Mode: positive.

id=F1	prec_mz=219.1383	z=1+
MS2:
	121.0649 = 5 (C8H9O+)
	131.0856 = 2
	135.0442 = 4 (C8H7O2+)
	135.0805 = 3
	149.0600 = 4 (C9H9O2+)
	149.0964 = 5 (C10H13O+)
	159.0809 = 2
	163.0756 = 17 (C10H11O2+)
	164.0835 = 28 (C10H12O2+•)
	177.0913 = 100 (C11H13O2+)
	178.0947 = 5
	191.1068 = 8 (C12H15O2+)
	219.1384 = 51 (C14H19O2+ precursor)
//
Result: Composition C14H19O2+; not identified further. RT 2.9 min.
Possible structures for C14H18O2 [M+H]+ (probability): 2,2,7,7-tetramethyl-3,6-dihydrofuro[3,2-g][1]benzofuran, CC1(C)Cc2ccc3c(c2O1)OC(C)(C)C3, p=6%; 3,8-dimethyl-2,3,4,7,8,9-hexahydropyrano[2,3-g]chromene, CC1COc2cc3c(cc2C1)OCC(C)C3, p=5%; 2,2-dimethyl-7-(2-methylprop-2-enoxy)-3H-1-benzofuran, C=C(C)COc1cccc2c1OC(C)(C)C2, p=4%; something else, p=85%

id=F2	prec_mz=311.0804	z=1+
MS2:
	73.0285 = 1
	80.9480 = 5
	82.9451 = 2
	92.0496 = 15 (C6H6N+ (piece *c1ccc(N)cc1))
	93.0573 = 1
	101.0602 = 2
	108.0445 = 28 (C6H6NO+)
	110.0605 = 3 (C6H8NO+)
	113.0596 = 1
	123.0418 = 2
	127.0502 = 2 (C5H7N2O2+)
	137.0578 = 1
	155.0691 = 5
	156.0116 = 65 (C6H6NO2S+ (piece *S(=O)(=O)c1ccc(N)cc1))
	156.0770 = 67 (C6H10N3O2+ (piece *Nc1cc(OC)nc(OC)n1))
	157.0807 = 2
	181.0834 = 2
	218.0231 = 10 (C6H8N3O4S+ (piece *S(=O)(=O)Nc1cc(OC)nc(OC)n1))
	230.0792 = 2
	237.1106 = 2
	245.1033 = 17 (C12H13N4O2+)
	261.0659 = 2
	275.1643 = 2
	289.0600 = 1
	311.0805 = 100 (C12H15N4O4S+ precursor)
//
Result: Level 2: Sulfadimethoxine | C12H14N4O4S | [M+H]+ | COc1cc(NS(=O)(=O)c2ccc(N)cc2)nc(OC)n1. (Benzene and substituted derivatives). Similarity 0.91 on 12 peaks. RT 2.7 min.

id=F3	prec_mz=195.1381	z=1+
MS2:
	58.0656 = 21
	67.0546 = 5 (C5H7+)
	69.0702 = 5 (C5H9+)
	81.0700 = 3
	85.0649 = 12 (C5H9O+)
	89.0599 = 15
	93.0699 = 12 (C7H9+)
	95.0856 = 4
	107.0493 = 3
	107.0856 = 14 (C8H11+)
	109.1013 = 10 (C8H13+)
	111.0805 = 14 (C7H11O+)
	113.9637 = 13
	119.0857 = 20 (C9H11+)
	121.1013 = 79 (C9H13+)
	122.1047 = 3
	131.9743 = 6
	133.0859 = 5
	135.0442 = 63
	135.1168 = 15 (C10H15+)
	136.0475 = 11
	137.0963 = 100 (C9H13O+)
	138.0997 = 4
	149.1327 = 24 (C11H17+)
	153.1276 = 4
	159.1173 = 8 (C12H15+)
	177.1276 = 30 (C12H17O+)
	195.1383 = 37 (C12H19O2+ precursor)
//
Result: Composition C12H19O2+; not identified further. This ion alone may not settle the call. RT 2.8 min.

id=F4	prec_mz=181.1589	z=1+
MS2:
	55.0548 = 9 (C4H7+)
	56.9654 = 40
	57.0704 = 19 (C4H9+)
	69.0703 = 16 (C5H9+)
	81.0700 = 22 (C6H9+)
	83.0857 = 20 (C6H11+)
	84.9598 = 8
	93.0699 = 20 (C7H9+)
	95.0857 = 25 (C7H11+)
	97.0653 = 14 (C6H9O+)
	97.1013 = 10 (C7H13+)
	107.0857 = 32 (C8H11+)
	109.1014 = 10 (C8H13+)
	111.0804 = 22 (C7H11O+)
	111.9687 = 43
	116.9722 = 10
	117.9906 = 19
	121.1013 = 41 (C9H13+)
	123.0806 = 100 (C8H11O+)
	123.1166 = 8 (C9H15+)
	125.0601 = 32
	126.0552 = 8
	129.9795 = 8
	135.1170 = 28 (C10H15+)
	136.0015 = 8
	163.1116 = 8
	163.1488 = 37 (C12H19+)
	181.1589 = 28 (C12H21O+ precursor)
//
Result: Composition C12H21O+; not identified further. RT 2.8 min.

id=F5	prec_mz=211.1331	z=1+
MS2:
	57.0704 = 31 (C4H9+)
	69.0702 = 19 (C5H9+)
	80.9483 = 13
	81.0701 = 20 (C6H9+)
	85.0649 = 29 (C5H9O+)
	88.9527 = 10
	93.0697 = 15 (C7H9+)
	95.0856 = 28 (C7H11+)
	99.0441 = 17 (C5H7O2+)
	105.0700 = 22 (C8H9+)
	107.0857 = 100 (C8H11+)
	109.0650 = 30 (C7H9O+)
	109.1013 = 10 (C8H13+)
	123.1172 = 22 (C9H15+)
	133.1012 = 16 (C10H13+)
	135.0806 = 61 (C9H11O+)
	135.1168 = 54 (C10H15+)
	137.0598 = 17 (C8H9O2+)
	137.1326 = 22 (C10H17+)
	147.1169 = 22 (C11H15+)
	151.1120 = 26 (C10H15O+)
	163.1119 = 22 (C11H15O+)
	165.1279 = 10 (C11H17O+)
	168.0765 = 27
	175.1122 = 19 (C12H15O+)
	175.1485 = 23
	193.1230 = 23 (C12H17O2+)
	211.1337 = 55 (C12H19O3+ precursor)
//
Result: Composition C12H19O3+; not identified further. RT 2.7 min.

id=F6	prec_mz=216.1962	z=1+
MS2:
	55.0548 = 24 (C4H7+)
	57.0704 = 17 (C4H9+)
	67.0546 = 10 (C5H7+)
	69.0702 = 32 (C5H9+)
	71.0495 = 7 (C4H7O+)
	71.0859 = 10 (C5H11+)
	81.0701 = 36 (C6H9+)
	83.0857 = 64 (C6H11+)
	85.0650 = 8 (C5H9O+)
	85.1013 = 6 (C6H13+)
	93.0700 = 16 (C7H9+)
	95.0856 = 25 (C7H11+)
	97.0649 = 21 (C6H9O+)
	97.1013 = 48 (C7H13+)
	100.0757 = 9 (C5H10NO+)
	107.0856 = 34 (C8H11+)
	109.1013 = 11 (C8H13+)
	111.0805 = 20 (C7H11O+)
	114.0914 = 8 (C6H12NO+)
	121.1013 = 29 (C9H13+)
	123.1170 = 10 (C9H15+)
	125.0962 = 18
	135.1169 = 10 (C10H15+)
	139.1119 = 9 (C9H15O+)
	163.1483 = 100 (C12H19+)
	181.1588 = 50 (C12H21O+)
	198.1855 = 25 (C12H24NO+)
	216.1961 = 9 (C12H26NO2+ precursor)
//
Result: Composition C12H26NO2+; not identified further. Class: Fatty Acyls. RT 2.8 min.

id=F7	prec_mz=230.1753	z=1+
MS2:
	57.0704 = 2
	67.0546 = 4 (C5H7+)
	69.0702 = 7 (C5H9+)
	81.0701 = 6 (C6H9+)
	83.0857 = 10 (C6H11+)
	93.0700 = 6 (C7H9+)
	95.0857 = 4
	97.0649 = 4
	100.0759 = 3
	107.0856 = 5 (C8H11+)
	109.1014 = 4 (C8H13+)
	111.0806 = 4
	114.0916 = 2
	121.1014 = 4 (C9H13+)
	149.1327 = 22 (C11H17+)
	159.1172 = 4 (C12H15+)
	166.1593 = 28 (C11H20N+)
	167.1433 = 10 (C11H19O+)
	177.1273 = 2
	184.1698 = 8 (C11H22NO+)
	194.1540 = 6 (C12H20NO+)
	212.1648 = 100 (C12H22NO2+)
	213.1485 = 2
	213.1684 = 5
//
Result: C12H24NO3+; most likely C12H23NO3 as [M+H]+. No structure assigned. Class: Fatty Acyls. RT 2.8 min.
Possible structures for C12H23NO3 [M+H]+ (probability): 12-amino-12-oxododecanoic acid, NC(=O)CCCCCCCCCCC(=O)O (in silico), p=21%; something else, p=79%

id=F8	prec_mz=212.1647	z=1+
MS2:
	55.0547 = 9 (C4H7+)
	57.0704 = 8 (C4H9+)
	67.0546 = 16 (C5H7+)
	69.0702 = 32 (C5H9+)
	79.0544 = 7 (C6H7+)
	81.0701 = 29 (C6H9+)
	83.0857 = 42 (C6H11+)
	86.0602 = 5
	93.0700 = 25 (C7H9+)
	95.0856 = 15 (C7H11+)
	97.0649 = 14 (C6H9O+)
	97.1013 = 6 (C7H13+)
	100.0758 = 9
	107.0856 = 24 (C8H11+)
	109.1012 = 11 (C8H13+)
	111.0806 = 15 (C7H11O+)
	114.0915 = 9 (C6H12NO+)
	121.1013 = 15 (C9H13+)
	123.1169 = 6 (C9H15+)
	135.1170 = 7 (C10H15+)
	149.1327 = 63 (C11H17+)
	159.1172 = 10 (C12H15+)
	166.1592 = 83 (C11H20N+)
	167.1432 = 22 (C11H19O+)
	177.1274 = 5
	184.1697 = 15
	194.1540 = 9
	212.1647 = 100 (C12H22NO2+ precursor)
//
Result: Level 3: related to the [M+H-H2O]+ ion of Dodecanedioic acid, O=C(O)CCCCCCCCCCC(=O)O, with +HN -O (-0.9840 Da). That gives C12H22NO2+. The formula is firmer than the structure. May be an in-source fragment of F7. RT 2.8 min.

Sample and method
Source given for the study: environmental samples
Acquired on: Q Exactive
Preparation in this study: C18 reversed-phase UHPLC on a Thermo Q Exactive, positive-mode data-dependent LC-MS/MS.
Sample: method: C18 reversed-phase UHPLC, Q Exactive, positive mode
Study: EMP 500 Metabolomics
